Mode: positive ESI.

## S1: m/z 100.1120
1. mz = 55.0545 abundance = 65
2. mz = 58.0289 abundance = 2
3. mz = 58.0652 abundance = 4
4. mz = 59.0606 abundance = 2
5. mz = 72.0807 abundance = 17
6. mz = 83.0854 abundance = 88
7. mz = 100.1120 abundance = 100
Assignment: Peaks explained: 83.0854 C6H11+, 55.0545 C4H7+. The ion is C6H14N+. May be an in-source fragment. Confidence 1.00. Observed at 544 s.

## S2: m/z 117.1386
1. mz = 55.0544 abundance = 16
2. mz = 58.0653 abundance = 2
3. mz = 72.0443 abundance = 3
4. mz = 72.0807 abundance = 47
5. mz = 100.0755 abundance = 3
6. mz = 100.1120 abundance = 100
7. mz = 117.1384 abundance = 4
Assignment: Assigned ions: 100.1120 C6H14N+, 72.0807 C4H10N+, 55.0544 C4H7+. C6H17N2+; most likely C6H16N2 as [M+H]+. No structure assigned. Likely class: Organonitrogen compounds. Confidence 0.99. Observed at 545 s.

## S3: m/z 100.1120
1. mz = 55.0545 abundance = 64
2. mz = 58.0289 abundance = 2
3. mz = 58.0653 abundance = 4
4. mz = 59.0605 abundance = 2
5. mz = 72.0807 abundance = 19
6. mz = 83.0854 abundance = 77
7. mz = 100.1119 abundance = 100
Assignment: Fragment formulas: 83.0854 C6H11+, 72.0807 C4H10N+, 58.0653 C3H8N+, 55.0545 C4H7+. The ion is C6H14N+. May be an in-source fragment. Confidence 1.00. Observed at 548 s.

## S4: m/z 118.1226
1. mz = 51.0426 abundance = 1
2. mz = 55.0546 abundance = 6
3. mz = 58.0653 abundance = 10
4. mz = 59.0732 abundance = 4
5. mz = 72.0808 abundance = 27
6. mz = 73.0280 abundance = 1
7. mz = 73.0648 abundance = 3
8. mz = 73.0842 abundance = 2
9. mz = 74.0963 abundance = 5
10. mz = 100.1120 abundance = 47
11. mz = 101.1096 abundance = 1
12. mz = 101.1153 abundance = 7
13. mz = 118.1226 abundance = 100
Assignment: C6H16NO+; most likely C6H15NO as [M+H]+. No structure assigned. Confidence 0.99. Observed at 549 s.
Ranked candidates for C6H15NO [M+H]+: N,N-Diethylethanolamine, CCN(CC)CCO 0.38; 3-(ethylamino)butan-2-ol, CCNC(C)C(C)O 0.07; none of these 0.55

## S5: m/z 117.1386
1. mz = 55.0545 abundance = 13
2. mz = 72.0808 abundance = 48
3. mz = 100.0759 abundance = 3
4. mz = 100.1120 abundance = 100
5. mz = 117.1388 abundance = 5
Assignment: Fragment formulas: 100.1120 C6H14N+, 72.0808 C4H10N+, 55.0545 C4H7+. C6H17N2+; most likely C6H16N2 as [M+H]+. No structure assigned. Confidence 0.99. Observed at 549 s.

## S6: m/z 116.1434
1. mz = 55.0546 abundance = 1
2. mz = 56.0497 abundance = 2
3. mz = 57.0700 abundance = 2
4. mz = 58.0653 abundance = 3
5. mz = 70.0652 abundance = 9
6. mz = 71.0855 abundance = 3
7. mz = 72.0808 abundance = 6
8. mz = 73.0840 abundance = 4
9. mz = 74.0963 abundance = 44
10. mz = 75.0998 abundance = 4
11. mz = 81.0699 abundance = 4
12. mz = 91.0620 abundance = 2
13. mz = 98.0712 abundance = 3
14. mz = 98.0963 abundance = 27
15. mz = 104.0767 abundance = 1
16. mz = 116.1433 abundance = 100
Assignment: Fragment formulas: 74.0963 C4H12N+, 72.0808 C4H10N+, 71.0855 C5H11+, 58.0653 C3H8N+. C7H18N+; most likely C7H17N as [M+H]+. No structure assigned. Confidence 0.97. Observed at 549 s.
Ranked candidates for C7H17N [M+H]+: N,N-diethylpropan-2-amine, CCN(CC)C(C)C 0.10; CCCN(CC)CC 0.06; none of these 0.84

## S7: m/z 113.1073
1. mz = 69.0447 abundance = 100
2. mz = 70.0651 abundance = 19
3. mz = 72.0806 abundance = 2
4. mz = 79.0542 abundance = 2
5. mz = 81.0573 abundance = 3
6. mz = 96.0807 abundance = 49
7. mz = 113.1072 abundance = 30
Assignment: Main product ions: 96.0807 C6H10N+, 69.0447 C3H5N2+. C6H13N2+; most likely C6H12N2 as [M+H]+. No structure assigned. Confidence 0.93. Observed at 550 s.

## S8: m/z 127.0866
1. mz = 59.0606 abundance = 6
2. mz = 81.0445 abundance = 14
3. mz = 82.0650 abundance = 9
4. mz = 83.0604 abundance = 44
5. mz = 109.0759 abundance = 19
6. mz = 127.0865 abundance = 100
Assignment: C6H11N2O+; most likely C6H10N2O as [M+H]+. No structure assigned. Confidence 0.92. Observed at 551 s.

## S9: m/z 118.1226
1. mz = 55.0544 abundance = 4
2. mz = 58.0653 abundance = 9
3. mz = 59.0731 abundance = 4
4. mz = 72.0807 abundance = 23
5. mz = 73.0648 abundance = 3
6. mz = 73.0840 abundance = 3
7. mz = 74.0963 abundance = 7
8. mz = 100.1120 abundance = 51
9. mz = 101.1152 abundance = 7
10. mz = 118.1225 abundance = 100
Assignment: Fragments: 100.1120 C6H14N+, 72.0807 C4H10N+. C6H16NO+; most likely C6H15NO as [M+H]+. No structure assigned. Confidence 0.99. Observed at 553 s.
Ranked candidates for C6H15NO [M+H]+: N,N-Diethylethanolamine, CCN(CC)CCO 0.38; 3-(ethylamino)butan-2-ol, CCNC(C)C(C)O 0.07; none of these 0.55

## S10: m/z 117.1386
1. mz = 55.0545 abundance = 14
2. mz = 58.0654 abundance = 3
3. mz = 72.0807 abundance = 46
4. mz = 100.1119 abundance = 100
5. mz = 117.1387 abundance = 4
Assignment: C6H17N2+; most likely C6H16N2 as [M+H]+. No structure assigned. Confidence 0.99. Observed at 553 s.

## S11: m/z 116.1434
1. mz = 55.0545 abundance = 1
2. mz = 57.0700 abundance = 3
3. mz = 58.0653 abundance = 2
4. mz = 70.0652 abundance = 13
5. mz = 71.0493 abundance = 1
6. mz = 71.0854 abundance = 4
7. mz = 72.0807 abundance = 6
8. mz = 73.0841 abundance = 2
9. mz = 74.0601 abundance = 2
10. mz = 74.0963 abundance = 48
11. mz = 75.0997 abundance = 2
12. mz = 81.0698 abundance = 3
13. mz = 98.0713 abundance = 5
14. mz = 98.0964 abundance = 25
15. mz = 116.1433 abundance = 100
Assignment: C7H18N+; most likely C7H17N as [M+H]+. No structure assigned. Confidence 0.97. Observed at 553 s.
Ranked candidates for C7H17N [M+H]+: N,N-diethylpropan-2-amine, CCN(CC)C(C)C 0.10; CCCN(CC)CC 0.06; none of these 0.84

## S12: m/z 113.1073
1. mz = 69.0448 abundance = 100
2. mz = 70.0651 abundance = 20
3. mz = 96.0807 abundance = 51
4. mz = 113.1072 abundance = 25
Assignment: Main product ions: 96.0807 C6H10N+, 69.0448 C3H5N2+. C6H13N2+; most likely C6H12N2 as [M+H]+. No structure assigned. Confidence 0.93. Observed at 554 s.

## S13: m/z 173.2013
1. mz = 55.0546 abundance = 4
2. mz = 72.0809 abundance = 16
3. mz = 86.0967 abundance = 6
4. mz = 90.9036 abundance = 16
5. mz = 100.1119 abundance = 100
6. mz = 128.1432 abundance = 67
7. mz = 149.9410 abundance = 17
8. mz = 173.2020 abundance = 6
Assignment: Peaks explained: 128.1432 C8H18N+, 100.1119 C6H14N+, 72.0809 C4H10N+. C10H25N2+; most likely C10H24N2 as [M+H]+. No structure assigned. Confidence 0.98. Observed at 556 s.

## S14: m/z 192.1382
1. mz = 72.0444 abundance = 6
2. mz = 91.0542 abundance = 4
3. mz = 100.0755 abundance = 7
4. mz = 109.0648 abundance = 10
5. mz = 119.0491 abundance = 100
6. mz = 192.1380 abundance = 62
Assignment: Neutral losses: C4H11N (diethylamine) to 119.0491. [M+H]+, C12H17NO, CCN(CC)C(=O)c1cccc(C)c1, DEET [level 2]. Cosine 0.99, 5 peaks. Observed at 556 s.

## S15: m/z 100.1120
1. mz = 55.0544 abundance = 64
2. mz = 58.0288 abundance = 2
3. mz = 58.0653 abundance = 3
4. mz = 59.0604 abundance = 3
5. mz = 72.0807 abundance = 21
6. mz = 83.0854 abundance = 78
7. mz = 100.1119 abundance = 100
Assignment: Fragment formulas: 83.0854 C6H11+, 72.0807 C4H10N+, 55.0544 C4H7+. The ion is C6H14N+. Likely class: Organonitrogen compounds. May be an in-source fragment. Confidence 1.00. Observed at 556 s.

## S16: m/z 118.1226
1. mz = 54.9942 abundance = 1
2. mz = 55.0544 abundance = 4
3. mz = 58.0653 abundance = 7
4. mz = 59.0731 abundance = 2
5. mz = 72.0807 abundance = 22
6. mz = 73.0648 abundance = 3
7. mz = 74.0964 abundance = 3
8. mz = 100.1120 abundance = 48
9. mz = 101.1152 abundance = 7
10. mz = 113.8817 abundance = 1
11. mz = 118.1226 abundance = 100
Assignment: Assigned ions: 100.1120 C6H14N+, 74.0964 C4H12N+, 73.0648 C4H9O+, 72.0807 C4H10N+, 58.0653 C3H8N+, 55.0544 C4H7+. C6H16NO+; most likely C6H15NO as [M+H]+. No structure assigned. Confidence 0.99. Observed at 556 s.
Ranked candidates for C6H15NO [M+H]+: N,N-Diethylethanolamine, CCN(CC)CCO 0.38; 3-(ethylamino)butan-2-ol, CCNC(C)C(C)O 0.07; none of these 0.55

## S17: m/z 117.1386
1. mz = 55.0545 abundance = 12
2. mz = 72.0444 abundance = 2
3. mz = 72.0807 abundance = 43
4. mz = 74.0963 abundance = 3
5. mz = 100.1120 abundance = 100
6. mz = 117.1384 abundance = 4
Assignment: Peaks explained: 100.1120 C6H14N+, 72.0807 C4H10N+, 55.0545 C4H7+. C6H17N2+; most likely C6H16N2 as [M+H]+. No structure assigned. Confidence 0.99. Observed at 557 s.

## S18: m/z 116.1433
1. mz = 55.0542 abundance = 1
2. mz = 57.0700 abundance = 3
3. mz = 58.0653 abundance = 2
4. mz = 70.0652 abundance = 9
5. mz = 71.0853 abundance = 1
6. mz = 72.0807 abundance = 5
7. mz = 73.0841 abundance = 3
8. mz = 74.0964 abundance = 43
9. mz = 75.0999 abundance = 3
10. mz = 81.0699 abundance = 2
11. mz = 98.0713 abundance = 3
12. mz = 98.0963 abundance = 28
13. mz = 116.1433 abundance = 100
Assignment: Fragments: 74.0964 C4H12N+, 72.0807 C4H10N+, 57.0700 C4H9+. C7H18N+; most likely C7H17N as [M+H]+. No structure assigned. Confidence 0.98. Observed at 557 s.
Ranked candidates for C7H17N [M+H]+: N,N-diethylpropan-2-amine, CCN(CC)C(C)C 0.10; CCCN(CC)CC 0.06; none of these 0.84

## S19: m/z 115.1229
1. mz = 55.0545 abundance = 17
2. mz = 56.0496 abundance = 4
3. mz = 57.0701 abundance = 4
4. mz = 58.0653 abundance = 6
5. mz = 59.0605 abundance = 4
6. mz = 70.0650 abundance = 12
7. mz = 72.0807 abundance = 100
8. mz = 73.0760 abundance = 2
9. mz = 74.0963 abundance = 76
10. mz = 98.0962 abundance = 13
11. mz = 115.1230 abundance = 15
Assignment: Peaks explained: 98.0962 C6H12N+, 74.0963 C4H12N+, 72.0807 C4H10N+, 70.0650 C4H8N+, 58.0653 C3H8N+, 55.0545 C4H7+. The ion is C6H15N2+. Confidence 1.00. Observed at 557 s.

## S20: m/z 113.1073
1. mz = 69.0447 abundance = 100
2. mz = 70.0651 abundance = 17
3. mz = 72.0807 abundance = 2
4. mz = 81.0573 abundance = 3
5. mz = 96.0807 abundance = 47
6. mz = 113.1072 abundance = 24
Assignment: Fragments: 96.0807 C6H10N+, 69.0447 C3H5N2+. C6H13N2+; most likely C6H12N2 as [M+H]+. No structure assigned. Confidence 0.93. Observed at 558 s.

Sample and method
Organism: Mus musculus
Instrument: Q Exactive
Sample: extract: 70% methanol; material: blood serum; genotype: Baat knockout
Study: BAAT knockout mouse metabolome
